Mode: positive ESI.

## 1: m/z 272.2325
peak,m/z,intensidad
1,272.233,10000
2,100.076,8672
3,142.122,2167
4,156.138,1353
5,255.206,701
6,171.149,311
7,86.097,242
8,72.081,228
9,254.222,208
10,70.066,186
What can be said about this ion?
C14H30N3O2+; most likely C14H29N3O2 as [M+H]+. No structure assigned. Observed at 6.8 min.
Candidates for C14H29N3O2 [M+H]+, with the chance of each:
CCCCC(=O)NCCCCNCCCNC(C)=O (in silico) (16%)
CCCCC(=O)NCCCNCCCCNC(C)=O (in silico) (5%)
none of these (79%)
Assigned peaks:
m/z 100.076 C5H10NO+
m/z 142.122 C8H16NO+
m/z 156.138 C9H18NO+
m/z 255.206 C14H27N2O2+ (NH3 lost)
m/z 272.233 C14H30N3O2+ (precursor)

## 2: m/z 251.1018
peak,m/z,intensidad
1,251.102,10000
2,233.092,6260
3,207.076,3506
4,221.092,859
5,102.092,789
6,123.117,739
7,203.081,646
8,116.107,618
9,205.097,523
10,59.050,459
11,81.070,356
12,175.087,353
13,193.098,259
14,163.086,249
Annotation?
Composition C12H15N2O4+; not identified further. Observed at 6.8 min.
Assigned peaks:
m/z 59.050 C3H7O+
m/z 81.070 C6H9+
m/z 123.117 C9H15+
m/z 175.087 C10H11N2O+ (C2H4O3 lost)
m/z 193.098 C10H13N2O2+ (C2H2O2 lost)
m/z 203.081 C11H11N2O2+ (CH4O2 lost)
m/z 205.097 C11H13N2O2+ (CH2O2 lost)
m/z 207.076 C10H11N2O3+ (C2H4O lost)
m/z 221.092 C11H13N2O3+ (CH2O lost)
m/z 233.092 C12H13N2O3+ (H2O lost)
m/z 251.102 C12H15N2O4+ (precursor)

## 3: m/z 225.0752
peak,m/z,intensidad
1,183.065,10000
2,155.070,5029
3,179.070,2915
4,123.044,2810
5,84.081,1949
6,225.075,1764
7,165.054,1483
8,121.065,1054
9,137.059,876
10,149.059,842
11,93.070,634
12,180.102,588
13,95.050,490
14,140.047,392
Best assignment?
Formula only (level 4): C11H12O5, [M+H]+. Observed at 6.8 min.
Assigned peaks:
m/z 93.070 C7H9+
m/z 95.050 C6H7O+
m/z 121.065 C8H9O+
m/z 123.044 C7H7O2+
m/z 137.059 C8H9O2+ (C3H4O3 lost)
m/z 149.059 C9H9O2+ (C2H4O3 lost)
m/z 155.070 C8H11O3+ (C3H2O2 lost)
m/z 165.054 C9H9O3+ (C2H4O2 lost)
m/z 179.070 C10H11O3+ (CH2O2 lost)
m/z 183.065 C9H11O4+ (C2H2O lost)
m/z 225.075 C11H13O5+ (precursor)

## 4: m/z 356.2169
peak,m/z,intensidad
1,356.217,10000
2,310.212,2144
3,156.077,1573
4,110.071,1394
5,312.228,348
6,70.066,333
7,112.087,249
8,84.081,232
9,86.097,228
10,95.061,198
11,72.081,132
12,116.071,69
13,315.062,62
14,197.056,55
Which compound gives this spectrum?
Best formula C17H29N3O5 as [M+H]+; not identified further. Observed at 6.8 min.
Assigned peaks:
m/z 70.066 C4H8N+
m/z 72.081 C4H10N+
m/z 84.081 C5H10N+
m/z 86.097 C5H12N+
m/z 95.061 C5H7N2+
m/z 110.071 C5H8N3+
m/z 112.087 C5H10N3+
m/z 156.077 C6H10N3O2+
m/z 310.212 C16H28N3O3+ (CH2O2 lost)
m/z 312.228 C16H30N3O3+ (CO2 lost)
m/z 356.217 C17H30N3O5+ (precursor)

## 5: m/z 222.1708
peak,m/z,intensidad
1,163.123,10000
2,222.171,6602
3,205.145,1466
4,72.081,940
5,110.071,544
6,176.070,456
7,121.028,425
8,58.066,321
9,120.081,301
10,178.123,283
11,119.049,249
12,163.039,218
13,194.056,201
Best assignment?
C11H20N5+; most likely C11H19N5 as [M+H]+. No structure assigned. Observed at 6.9 min.
Assigned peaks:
m/z 72.081 C4H10N+
m/z 110.071 C5H8N3+
m/z 163.123 C10H15N2+ (CH5N3 lost)
m/z 205.145 C11H17N4+ (NH3 lost)
m/z 222.171 C11H20N5+ (precursor)

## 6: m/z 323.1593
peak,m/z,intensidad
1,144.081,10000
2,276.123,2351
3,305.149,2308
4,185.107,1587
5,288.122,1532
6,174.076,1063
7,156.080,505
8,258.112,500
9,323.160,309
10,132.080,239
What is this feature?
C16H23N2O5+; most likely C16H22N2O5 as [M+H]+. No structure assigned. Observed at 6.9 min.
Candidates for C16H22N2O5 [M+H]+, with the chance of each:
OCC1OC(O)C(NCCc2c[nH]c3ccccc23)C(O)C1O (in silico) (7%)
NCCc1cn(C2OC(CO)C(O)C(O)C2O)c2ccccc12 (6%)
OCC1OC(NCCc2c[nH]c3ccccc23)C(O)C(O)C1O (in silico) (3%)
none of these (84%)
Assigned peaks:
m/z 144.081 C10H10N+
m/z 156.080 C11H10N+
m/z 174.076 C7H12NO4+
m/z 185.107 C12H13N2+
m/z 258.112 C15H16NO3+ (CH7NO2 lost)
m/z 276.123 C15H18NO4+ (CH5NO lost)
m/z 288.122 C16H18NO4+ (H2O + NH3 lost)
m/z 305.149 C16H21N2O4+ (H2O lost)
m/z 323.160 C16H23N2O5+ (precursor)

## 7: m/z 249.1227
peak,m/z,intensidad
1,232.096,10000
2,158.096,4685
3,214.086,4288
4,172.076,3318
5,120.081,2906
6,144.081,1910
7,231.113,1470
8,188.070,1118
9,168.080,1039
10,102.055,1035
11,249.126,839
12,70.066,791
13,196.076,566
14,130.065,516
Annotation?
Composition C13H17N2O3+; not identified further. Observed at 6.9 min.
Candidates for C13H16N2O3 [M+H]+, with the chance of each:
2-amino-3-[2-(2-hydroxyethyl)-1H-indol-3-yl]propanoic acid, NC(Cc1c(CCO)[nH]c2ccccc12)C(=O)O (20%)
none of these (80%)
Assigned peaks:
m/z 70.066 C4H8N+
m/z 102.055 C4H8NO2+
m/z 120.081 C8H10N+
m/z 130.065 C9H8N+
m/z 144.081 C10H10N+
m/z 158.096 C11H12N+ (C2H5NO3 lost)
m/z 168.080 C12H10N+ (CH7NO3 lost)
m/z 172.076 C11H10NO+ (C2H7NO2 lost)
m/z 188.070 C11H10NO2+ (C2H7NO lost)
m/z 196.076 C13H10NO+ (2 H2O + NH3 lost)
m/z 214.086 C13H12NO2+ (H2O + NH3 lost)
m/z 231.113 C13H15N2O2+ (H2O lost)
m/z 232.096 C13H14NO3+ (NH3 lost)
m/z 249.126 C13H17N2O3+ (precursor)

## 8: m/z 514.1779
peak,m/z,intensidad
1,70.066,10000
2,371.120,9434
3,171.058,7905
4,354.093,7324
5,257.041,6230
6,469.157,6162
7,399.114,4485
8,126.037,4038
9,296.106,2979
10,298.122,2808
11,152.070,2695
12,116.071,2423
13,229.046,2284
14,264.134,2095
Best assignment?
C21H32N5O6S2+; most likely C21H31N5O6S2 as [M+H]+. No structure assigned. Likely class: Polypeptides. Observed at 6.9 min.
Candidates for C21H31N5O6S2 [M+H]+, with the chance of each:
NC1CSSCC(C(=O)N2CCCC2C(=O)O)NC(=O)C2CCCN2C(=O)C2CCCN2C1=O (in silico) (15%)
none of these (85%)
Assigned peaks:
m/z 70.066 C4H8N+
m/z 116.071 C5H10NO2+
m/z 126.037 C6H8NS+
m/z 152.070 C8H10NO2+
m/z 171.058 C7H11N2OS+
m/z 257.041 C10H13N2O2S2+
m/z 264.134 C13H18N3O3+
m/z 296.106 C13H18N3O3S+
m/z 298.122 C13H20N3O3S+
m/z 354.093 C15H20N3O3S2+
m/z 371.120 C15H23N4O3S2+
m/z 399.114 C16H23N4O4S2+
m/z 469.157 C20H29N4O5S2+ (CH3NO lost)

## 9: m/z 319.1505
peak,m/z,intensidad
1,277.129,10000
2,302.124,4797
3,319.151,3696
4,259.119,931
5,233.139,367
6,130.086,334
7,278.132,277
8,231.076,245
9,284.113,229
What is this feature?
Tentative composition C14H19N6O3+. Observed at 6.9 min.
Assigned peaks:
m/z 259.119 C13H15N4O2+ (CH4N2O lost)
m/z 277.129 C13H17N4O3+ (CH2N2 lost)
m/z 302.124 C14H16N5O3+ (NH3 lost)
m/z 319.151 C14H19N6O3+ (precursor)

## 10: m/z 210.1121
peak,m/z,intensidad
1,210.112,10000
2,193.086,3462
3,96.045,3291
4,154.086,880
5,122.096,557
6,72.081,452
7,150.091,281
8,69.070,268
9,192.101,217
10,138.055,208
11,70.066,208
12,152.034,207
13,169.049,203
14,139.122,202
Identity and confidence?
C11H16NO3+; most likely C11H15NO3 as [M+H]+. No structure assigned. Observed at 6.9 min.
Candidates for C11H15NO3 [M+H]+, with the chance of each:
CC(C)(N)COC(=O)c1ccc(O)cc1 (in silico) (7%)
CC(C)(N)COC(=O)c1ccccc1O (in silico) (5%)
CC(C)(N)COC(=O)c1cccc(O)c1 (in silico) (5%)
none of these (83%)
Assigned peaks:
m/z 69.070 C5H9+
m/z 70.066 C4H8N+
m/z 72.081 C4H10N+
m/z 96.045 C5H6NO+
m/z 122.096 C8H12N+ (C3H4O3 lost)
m/z 138.055 C7H8NO2+ (C4H8O lost)
m/z 150.091 C9H12NO+ (C2H4O2 lost)
m/z 152.034 C7H6NO3+ (C4H10 lost)
m/z 154.086 C8H12NO2+ (C3H4O lost)
m/z 193.086 C11H13O3+ (NH3 lost)
m/z 210.112 C11H16NO3+ (precursor)

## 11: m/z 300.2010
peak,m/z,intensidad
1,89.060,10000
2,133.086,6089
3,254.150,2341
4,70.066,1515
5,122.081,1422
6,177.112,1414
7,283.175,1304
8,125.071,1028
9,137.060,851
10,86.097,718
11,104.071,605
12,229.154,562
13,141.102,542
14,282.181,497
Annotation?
Best structure, with high confidence: Hexaethylene glycol, OCCOCCOCCOCCOCCOCCO (C12H26O7, [M+NH4]+). Likely class: Organooxygen compounds. Observed at 6.9 min.
Candidates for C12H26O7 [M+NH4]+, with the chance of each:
Hexaethylene glycol, OCCOCCOCCOCCOCCOCCO (93%)
none of these (7%)
Assigned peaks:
m/z 89.060 C4H9O2+ from *CCOCCO
m/z 133.086 C6H13O3+ from *CCOCCOCCO
m/z 137.060 C8H9O2+
m/z 283.175 C12H27O7+ (NH3 lost)

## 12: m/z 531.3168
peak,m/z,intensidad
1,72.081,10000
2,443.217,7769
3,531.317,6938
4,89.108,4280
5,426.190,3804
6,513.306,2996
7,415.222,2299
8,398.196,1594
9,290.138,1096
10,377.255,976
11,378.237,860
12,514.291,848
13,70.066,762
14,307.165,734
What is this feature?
C28H43N4O6+; most likely C28H42N4O6 as [M+H]+. No structure assigned. Observed at 6.9 min.
Assigned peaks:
m/z 70.066 C4H8N+
m/z 72.081 C4H10N+
m/z 89.108 C4H13N2+
m/z 290.138 C16H20NO4+
m/z 307.165 C16H23N2O4+
m/z 377.255 C20H33N4O3+
m/z 398.196 C23H28NO5+
m/z 415.222 C23H31N2O5+
m/z 443.217 C24H31N2O6+ (C4H12N2 lost)
m/z 513.306 C28H41N4O5+ (H2O lost)
m/z 514.291 C28H40N3O6+ (NH3 lost)
m/z 531.317 C28H43N4O6+ (precursor)

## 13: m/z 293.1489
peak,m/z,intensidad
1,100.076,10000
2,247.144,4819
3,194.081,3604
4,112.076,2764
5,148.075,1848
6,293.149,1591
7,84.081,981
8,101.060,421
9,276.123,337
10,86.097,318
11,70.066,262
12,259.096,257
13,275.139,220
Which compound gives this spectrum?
C15H21N2O4+; most likely C15H20N2O4 as [M+H]+. No structure assigned. Likely class: Carboxylic acids and derivatives. Observed at 7.0 min.
Assigned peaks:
m/z 84.081 C5H10N+
m/z 100.076 C5H10NO+
m/z 101.060 C5H9O2+
m/z 112.076 C6H10NO+
m/z 148.075 C9H10NO+
m/z 194.081 C10H12NO3+ (C5H9NO lost)
m/z 247.144 C14H19N2O2+ (CH2O2 lost)
m/z 293.149 C15H21N2O4+ (precursor)

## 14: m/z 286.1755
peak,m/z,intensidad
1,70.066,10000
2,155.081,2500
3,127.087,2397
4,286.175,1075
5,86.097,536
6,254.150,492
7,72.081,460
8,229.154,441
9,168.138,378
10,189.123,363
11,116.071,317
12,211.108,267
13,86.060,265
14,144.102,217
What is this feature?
C13H24N3O4+; most likely C13H23N3O4 as [M+H]+. No structure assigned. Observed at 7.0 min.
Candidates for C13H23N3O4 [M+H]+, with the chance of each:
Gly-Pro-Ile, CCC(C)C(NC(=O)C1CCCN1C(=O)CN)C(=O)O (16%)
Gly-Pro-Leu, CC(C)CC(NC(=O)C1CCCN1C(=O)CN)C(=O)O (10%)
none of these (74%)
Assigned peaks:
m/z 70.066 C4H8N+
m/z 72.081 C4H10N+
m/z 86.097 C5H12N+
m/z 127.087 C6H11N2O+
m/z 155.081 C7H11N2O2+
m/z 229.154 C11H21N2O3+ (C2H3NO lost)
m/z 254.150 C12H20N3O3+ (CH4O lost)
m/z 286.175 C13H24N3O4+ (precursor)

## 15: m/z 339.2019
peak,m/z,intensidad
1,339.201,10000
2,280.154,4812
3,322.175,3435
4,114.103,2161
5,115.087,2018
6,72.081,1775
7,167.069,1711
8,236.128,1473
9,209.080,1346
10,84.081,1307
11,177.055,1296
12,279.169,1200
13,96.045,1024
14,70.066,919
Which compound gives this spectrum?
Unassigned. Observed at 7.0 min.

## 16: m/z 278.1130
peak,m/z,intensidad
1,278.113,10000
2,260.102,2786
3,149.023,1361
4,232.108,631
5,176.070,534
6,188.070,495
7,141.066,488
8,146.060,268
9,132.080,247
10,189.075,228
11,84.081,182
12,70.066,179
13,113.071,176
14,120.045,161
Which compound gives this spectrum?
C13H16N3O4+; most likely C13H15N3O4 as [M+H]+. No structure assigned. Observed at 7.0 min.
Assigned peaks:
m/z 70.066 C4H8N+
m/z 84.081 C5H10N+
m/z 113.071 C5H9N2O+
m/z 120.045 C7H6NO+
m/z 132.080 C9H10N+
m/z 141.066 C6H9N2O2+
m/z 146.060 C9H8NO+
m/z 149.023 C8H5O3+
m/z 176.070 C10H10NO2+
m/z 188.070 C11H10NO2+ (C2H6N2O2 lost)
m/z 232.108 C12H14N3O2+ (CH2O2 lost)
m/z 260.102 C13H14N3O3+ (H2O lost)
m/z 278.113 C13H16N3O4+ (precursor)

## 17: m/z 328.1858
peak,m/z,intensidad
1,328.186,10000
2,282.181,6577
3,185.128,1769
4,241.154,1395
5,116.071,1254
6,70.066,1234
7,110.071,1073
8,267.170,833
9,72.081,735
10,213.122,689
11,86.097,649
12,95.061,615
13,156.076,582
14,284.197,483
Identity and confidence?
C15H26N3O5+; most likely C15H25N3O5 as [M+H]+. No structure assigned. Likely class: Carboxylic acids and derivatives. Observed at 7.0 min.
Candidates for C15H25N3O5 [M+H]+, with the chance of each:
O=C(CCCCCCC(O)CO)NC(Cc1cnc[nH]1)C(=O)O (in silico) (11%)
none of these (89%)
Assigned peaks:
m/z 70.066 C4H8N+
m/z 72.081 C4H10N+
m/z 86.097 C5H12N+
m/z 95.061 C5H7N2+
m/z 110.071 C5H8N3+
m/z 116.071 C5H10NO2+
m/z 156.076 C6H10N3O2+
m/z 185.128 C9H17N2O2+
m/z 213.122 C10H17N2O3+
m/z 241.154 C12H21N2O3+ (C3H5NO2 lost)
m/z 267.170 C14H23N2O3+ (CH3NO2 lost)
m/z 282.181 C14H24N3O3+ (CH2O2 lost)
m/z 284.197 C14H26N3O3+ (CO2 lost)
m/z 328.186 C15H26N3O5+ (precursor)

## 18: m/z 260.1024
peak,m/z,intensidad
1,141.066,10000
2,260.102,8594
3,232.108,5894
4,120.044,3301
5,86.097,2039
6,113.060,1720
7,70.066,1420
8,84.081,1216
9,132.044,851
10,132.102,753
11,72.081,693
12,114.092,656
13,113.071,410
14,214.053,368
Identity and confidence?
Composition C13H14N3O3+; not identified further. Another ion of the same compound would help confirm this. Observed at 7.0 min.
Assigned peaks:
m/z 70.066 C4H8N+
m/z 84.081 C5H10N+
m/z 113.060 C6H9O2+
m/z 113.071 C5H9N2O+
m/z 120.044 C7H6NO+
m/z 132.044 C8H6NO+
m/z 141.066 C6H9N2O2+
m/z 232.108 C12H14N3O2+ (CO lost)
m/z 260.102 C13H14N3O3+ (precursor)

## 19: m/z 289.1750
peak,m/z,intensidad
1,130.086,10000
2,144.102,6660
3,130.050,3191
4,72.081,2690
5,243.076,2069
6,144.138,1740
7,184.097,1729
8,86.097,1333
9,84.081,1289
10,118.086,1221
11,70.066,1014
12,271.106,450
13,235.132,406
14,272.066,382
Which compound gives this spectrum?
C13H25N2O5+; most likely C13H24N2O5 as [M+H]+. No structure assigned. Likely class: Carboxylic acids and derivatives. Observed at 7.0 min.
Assigned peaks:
m/z 70.066 C4H8N+
m/z 72.081 C4H10N+
m/z 84.081 C5H10N+
m/z 86.097 C5H12N+
m/z 118.086 C5H12NO2+
m/z 130.050 C5H8NO3+
m/z 130.086 C6H12NO2+
m/z 144.102 C7H14NO2+
m/z 144.138 C8H18NO+
m/z 184.097 C9H14NO3+

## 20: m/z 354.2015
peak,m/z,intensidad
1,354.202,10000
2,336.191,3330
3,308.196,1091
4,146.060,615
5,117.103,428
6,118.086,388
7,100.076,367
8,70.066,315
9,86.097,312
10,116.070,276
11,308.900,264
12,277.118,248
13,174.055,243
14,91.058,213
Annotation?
Composition C17H28N3O5+; not identified further. Observed at 7.0 min.
Assigned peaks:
m/z 70.066 C4H8N+
m/z 86.097 C5H12N+
m/z 100.076 C5H10NO+
m/z 116.070 C5H10NO2+
m/z 117.103 C5H13N2O+
m/z 118.086 C5H12NO2+
m/z 146.060 C9H8NO+
m/z 174.055 C10H8NO2+
m/z 277.118 C14H17N2O4+ (C3H11NO lost)
m/z 308.196 C16H26N3O3+ (CH2O2 lost)
m/z 336.191 C17H26N3O4+ (H2O lost)
m/z 354.202 C17H28N3O5+ (precursor)

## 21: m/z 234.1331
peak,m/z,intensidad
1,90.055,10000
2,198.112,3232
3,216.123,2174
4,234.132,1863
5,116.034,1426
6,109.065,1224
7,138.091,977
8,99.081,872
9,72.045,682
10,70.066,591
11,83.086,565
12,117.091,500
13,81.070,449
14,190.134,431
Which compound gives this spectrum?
C10H20NO5+; most likely C10H19NO5 as [M+H]+. No structure assigned. Observed at 7.0 min.
Candidates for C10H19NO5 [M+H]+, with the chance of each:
CC(O)C(C)(C)C(O)C(=O)NCCC(=O)O (20%)
CCC(C)(CO)C(O)C(=O)NCCC(=O)O (in silico) (10%)
CC(C)(CCO)C(O)C(=O)NCCC(=O)O (3%)
none of these (67%)
Assigned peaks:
m/z 70.066 C4H8N+
m/z 72.045 C3H6NO+
m/z 81.070 C6H9+
m/z 83.086 C6H11+
m/z 90.055 C3H8NO2+
m/z 99.081 C6H11O+
m/z 109.065 C7H9O+
m/z 116.034 C4H6NO3+
m/z 117.091 C6H13O2+
m/z 138.091 C8H12NO+ (C2H8O4 lost)
m/z 198.112 C10H16NO3+ (2 H2O lost)
m/z 216.123 C10H18NO4+ (H2O lost)
m/z 234.132 C10H20NO5+ (precursor)

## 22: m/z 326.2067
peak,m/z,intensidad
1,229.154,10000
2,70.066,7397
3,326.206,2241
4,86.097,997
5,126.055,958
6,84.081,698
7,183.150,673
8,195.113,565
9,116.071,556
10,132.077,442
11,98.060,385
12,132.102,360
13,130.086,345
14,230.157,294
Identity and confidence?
C16H28N3O4+; most likely C16H27N3O4 as [M+H]+. No structure assigned. Observed at 7.0 min.
Candidates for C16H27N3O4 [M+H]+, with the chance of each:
Pro-Ile-Pro, CCC(C)C(NC(=O)C1CCCN1)C(=O)N1CCCC1C(=O)O (15%)
Ile-Pro-Pro, CCC(C)C(N)C(=O)N1CCCC1C(=O)N1CCCC1C(=O)O (8%)
Pro-Leu-Pro, CC(C)CC(NC(=O)C1CCCN1)C(=O)N1CCCC1C(=O)O (7%)
none of these (70%)
Assigned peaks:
m/z 70.066 C4H8N+
m/z 84.081 C5H10N+
m/z 86.097 C5H12N+
m/z 116.071 C5H10NO2+
m/z 126.055 C6H8NO2+
m/z 132.077 C4H10N3O2+
m/z 183.150 C10H19N2O+
m/z 195.113 C10H15N2O2+
m/z 229.154 C11H21N2O3+ (C5H7NO lost)
m/z 326.206 C16H28N3O4+ (precursor)

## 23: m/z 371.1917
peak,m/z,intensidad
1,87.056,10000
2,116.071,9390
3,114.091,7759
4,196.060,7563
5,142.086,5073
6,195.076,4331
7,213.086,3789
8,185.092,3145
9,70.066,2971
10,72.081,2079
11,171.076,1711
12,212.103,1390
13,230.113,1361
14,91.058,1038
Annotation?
C16H27N4O6+; most likely C16H26N4O6 as [M+H]+. No structure assigned. Observed at 7.0 min.
Candidates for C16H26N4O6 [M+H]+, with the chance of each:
CC(=O)NC(C(=O)NC(CC(N)=O)C(=O)N1CCCC1C(=O)O)C(C)C (in silico) (10%)
none of these (90%)
Assigned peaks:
m/z 70.066 C4H8N+
m/z 72.081 C4H10N+
m/z 87.056 C3H7N2O+
m/z 114.091 C6H12NO+
m/z 116.071 C5H10NO2+
m/z 142.086 C7H12NO2+
m/z 171.076 C7H11N2O3+
m/z 185.092 C8H13N2O3+
m/z 195.076 C9H11N2O3+
m/z 196.060 C9H10NO4+
m/z 212.103 C9H14N3O3+
m/z 213.086 C9H13N2O4+
m/z 230.113 C9H16N3O4+

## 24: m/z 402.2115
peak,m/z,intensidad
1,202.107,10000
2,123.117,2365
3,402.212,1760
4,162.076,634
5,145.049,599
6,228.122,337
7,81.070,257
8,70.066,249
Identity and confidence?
C19H32NO8+; most likely C19H31NO8 as [M+H]+. No structure assigned. Likely class: Carboxylic acids and derivatives. Observed at 7.1 min.
Candidates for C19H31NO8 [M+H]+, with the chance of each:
CC1(C)CC(OC(=O)CCC(=O)O)CC(C)(C)N1CCOC(=O)CCC(=O)O (in silico) (22%)
none of these (78%)
Assigned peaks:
m/z 123.117 C9H15+
m/z 145.049 C6H9O4+
m/z 162.076 C6H12NO4+
m/z 202.107 C9H16NO4+
m/z 402.212 C19H32NO8+ (precursor)

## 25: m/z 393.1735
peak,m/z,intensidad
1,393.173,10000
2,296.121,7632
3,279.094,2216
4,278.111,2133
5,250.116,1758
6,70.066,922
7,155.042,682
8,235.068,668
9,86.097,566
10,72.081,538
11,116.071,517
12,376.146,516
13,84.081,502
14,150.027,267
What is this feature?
C16H26N4NaO6+; most likely C16H26N4O6 as [M+Na]+. No structure assigned. Observed at 7.1 min.
Assigned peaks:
m/z 70.066 C4H8N+
m/z 72.081 C4H10N+
m/z 84.081 C5H10N+
m/z 86.097 C5H12N+
m/z 116.071 C5H10NO2+
m/z 155.042 C4H8N2NaO3+
m/z 250.116 C10H17N3NaO3+
m/z 278.111 C11H17N3NaO4+
m/z 279.094 C11H16N2NaO5+
m/z 296.121 C11H19N3NaO5+ (C5H7NO lost)
m/z 393.173 C16H26N4NaO6+ (precursor)

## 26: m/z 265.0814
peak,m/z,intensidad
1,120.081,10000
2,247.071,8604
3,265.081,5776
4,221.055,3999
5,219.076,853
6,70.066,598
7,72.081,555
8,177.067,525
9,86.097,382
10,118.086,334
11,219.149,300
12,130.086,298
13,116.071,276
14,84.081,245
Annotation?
Composition C12H13N2O5+; not identified further. Observed at 7.1 min.
Assigned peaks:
m/z 70.066 C4H8N+
m/z 120.081 C8H10N+
m/z 177.067 C9H9N2O2+ (C3H4O3 lost)
m/z 219.076 C11H11N2O3+ (CH2O2 lost)
m/z 221.055 C10H9N2O4+ (C2H4O lost)
m/z 247.071 C12H11N2O4+ (H2O lost)
m/z 265.081 C12H13N2O5+ (precursor)

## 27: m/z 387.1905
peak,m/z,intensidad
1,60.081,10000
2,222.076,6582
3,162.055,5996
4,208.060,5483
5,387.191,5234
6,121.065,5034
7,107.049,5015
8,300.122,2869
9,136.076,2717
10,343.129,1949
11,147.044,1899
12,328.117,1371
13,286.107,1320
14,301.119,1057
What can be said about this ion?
C21H27N2O5+; most likely C21H27N2O5 as [M]+. No structure assigned. Likely class: Carboxylic acids and derivatives. Observed at 7.1 min.
Candidates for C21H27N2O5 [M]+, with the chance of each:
C[N+](C)(C)C(Cc1ccc(O)cc1)C(=O)NC(Cc1ccc(O)cc1)C(=O)O (in silico) (22%)
none of these (78%)
Assigned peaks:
m/z 60.081 C3H10N+
m/z 107.049 C7H7O+
m/z 121.065 C8H9O+
m/z 136.076 C8H10NO+
m/z 147.044 C9H7O2+
m/z 162.055 C9H8NO2+
m/z 208.060 C10H10NO4+
m/z 222.076 C11H12NO4+
m/z 286.107 C16H16NO4+
m/z 300.122 C17H18NO4+ (C4H9NO lost)
m/z 301.119 C16H17N2O4+ (C5H10O lost)
m/z 343.129 C18H19N2O5+ (C3H8 lost)
m/z 387.191 C21H27N2O5+ (precursor)

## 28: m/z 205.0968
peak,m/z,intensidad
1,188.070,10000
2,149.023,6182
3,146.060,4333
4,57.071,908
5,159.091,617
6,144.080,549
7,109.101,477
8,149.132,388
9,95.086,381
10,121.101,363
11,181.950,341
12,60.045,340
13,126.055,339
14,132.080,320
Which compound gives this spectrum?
Composition C11H13N2O2+; not identified further. Likely class: Indoles and derivatives. May be an in-source fragment. Observed at 7.1 min.
Assigned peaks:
m/z 57.071 C4H9+
m/z 109.101 C8H13+ (C3N2O2 lost)
m/z 144.080 C10H10N+ (CH3NO2 lost)
m/z 146.060 C9H8NO+ (C2H5NO lost)
m/z 159.091 C10H11N2+ (CH2O2 lost)
m/z 188.070 C11H10NO2+ (NH3 lost)

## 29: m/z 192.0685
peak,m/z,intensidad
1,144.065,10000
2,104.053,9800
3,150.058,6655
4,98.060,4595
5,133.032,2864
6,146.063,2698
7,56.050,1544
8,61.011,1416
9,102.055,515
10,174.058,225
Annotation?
Level 2: N-acetyl-dl-methionine | C7H13NO3S | [M+H]+ | CSCCC(NC(C)=O)C(=O)O The spectrum does not separate it from CCCC(=O)NC(CS)C(=O)O. Compound class: Organic acids and derivatives > Carboxylic acids and derivatives. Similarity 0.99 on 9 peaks. Observed at 7.1 min.
Assigned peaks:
m/z 56.050 C3H6N+
m/z 61.011 C2H5S+
m/z 98.060 C5H8NO+ (C2H6O2S lost)
m/z 102.055 C4H8NO2+ (C3H6OS lost)
m/z 104.053 C4H10NS+ (C3H4O3 lost)
m/z 133.032 C5H9O2S+ (C2H5NO lost)
m/z 144.065 C6H10NO3+ (CH4S lost)
m/z 146.063 C6H12NOS+ (CH2O2 lost)
m/z 150.058 C5H12NO2S+ (C2H2O lost)

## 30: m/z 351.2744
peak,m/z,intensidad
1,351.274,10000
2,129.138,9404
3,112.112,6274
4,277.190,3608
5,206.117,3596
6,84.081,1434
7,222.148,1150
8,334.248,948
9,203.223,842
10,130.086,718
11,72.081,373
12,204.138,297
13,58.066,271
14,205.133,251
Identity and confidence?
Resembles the [M+H-H2O]+ spectrum of FA 8:2;O amide of spermine (m/z 323.2805); the precursor differs by +CO. (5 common, 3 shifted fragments) That gives C19H35N4O2+. The formula is firmer than the structure. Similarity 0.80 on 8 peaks. Observed at 7.1 min.
Assigned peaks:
m/z 58.066 C3H8N+
m/z 72.081 C4H10N+
m/z 84.081 C5H10N+
m/z 112.112 C7H14N+
m/z 129.138 C7H17N2+
m/z 205.133 C12H17N2O+
m/z 206.117 C12H16NO2+
m/z 277.190 C16H25N2O2+ (C3H10N2 lost)
m/z 351.274 C19H35N4O2+ (precursor)

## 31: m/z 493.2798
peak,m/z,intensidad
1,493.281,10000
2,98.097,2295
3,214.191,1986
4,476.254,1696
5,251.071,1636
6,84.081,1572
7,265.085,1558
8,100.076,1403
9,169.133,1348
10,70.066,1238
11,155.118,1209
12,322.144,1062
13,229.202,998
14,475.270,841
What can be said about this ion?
C28H37N4O4+; most likely C28H36N4O4 as [M+H]+. No structure assigned. Observed at 7.1 min.
Candidates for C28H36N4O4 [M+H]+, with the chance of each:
O=C1C2c3cc(ccc3OC2c2ccc(O)cc2)C2CC(O)=NCCCN1CCCCNCCCN2 (28%)
O=C1CC2NCCCNCCCCN(CCCN1)C(=O)C=Cc1ccc(O)c(c1)Oc1ccc2cc1 (17%)
O=C1CC2NCCCCNCCCN(CCCN1)C(=O)C1c3cc2ccc3OC1c1ccc(O)cc1 (5%)
O=C1CC2NCCCNCCCCN(CCCN1)C(=O)C1c3c(cccc32)OC1c1ccc(O)cc1 (4%)
none of these (46%)
Assigned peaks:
m/z 70.066 C4H8N+
m/z 84.081 C5H10N+
m/z 98.097 C6H12N+
m/z 100.076 C5H10NO+
m/z 155.118 C8H15N2O+
m/z 169.133 C9H17N2O+
m/z 214.191 C11H24N3O+
m/z 229.202 C11H25N4O+
m/z 251.071 C16H11O3+
m/z 265.085 C17H13O3+
m/z 322.144 C20H20NO3+
m/z 475.270 C28H35N4O3+ (H2O lost)
m/z 476.254 C28H34N3O4+ (NH3 lost)
m/z 493.281 C28H37N4O4+ (precursor)

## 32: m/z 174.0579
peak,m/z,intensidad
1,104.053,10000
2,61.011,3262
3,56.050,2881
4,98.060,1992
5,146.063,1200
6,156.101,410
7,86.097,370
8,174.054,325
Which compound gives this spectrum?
Level 2: N-acetyl-dl-methionine | C7H13NO3S | [M+H-H2O]+ | CSCCC(NC(C)=O)C(=O)O. Compound class: Organic acids and derivatives > Carboxylic acids and derivatives. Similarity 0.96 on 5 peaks. Observed at 7.1 min.
Assigned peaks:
m/z 56.050 C3H6N+
m/z 61.011 C2H5S+
m/z 98.060 C5H8NO+ (C2H4OS lost)
m/z 104.053 C4H10NS+ (C3H2O2 lost)
m/z 146.063 C6H12NOS+ (CO lost)

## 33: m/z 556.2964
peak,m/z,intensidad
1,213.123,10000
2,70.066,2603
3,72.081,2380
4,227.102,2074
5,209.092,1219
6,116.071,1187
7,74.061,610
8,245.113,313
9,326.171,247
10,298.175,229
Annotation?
Composition C25H42N5O9+; not identified further. Likely class: Polypeptides. Observed at 7.1 min.
Assigned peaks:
m/z 70.066 C4H8N+
m/z 72.081 C4H10N+
m/z 74.061 C3H8NO+
m/z 116.071 C5H10NO2+
m/z 209.092 C10H13N2O3+
m/z 213.123 C10H17N2O3+
m/z 227.102 C10H15N2O4+

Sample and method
Organism: Mus musculus
Treatment: high-fat diet
Project: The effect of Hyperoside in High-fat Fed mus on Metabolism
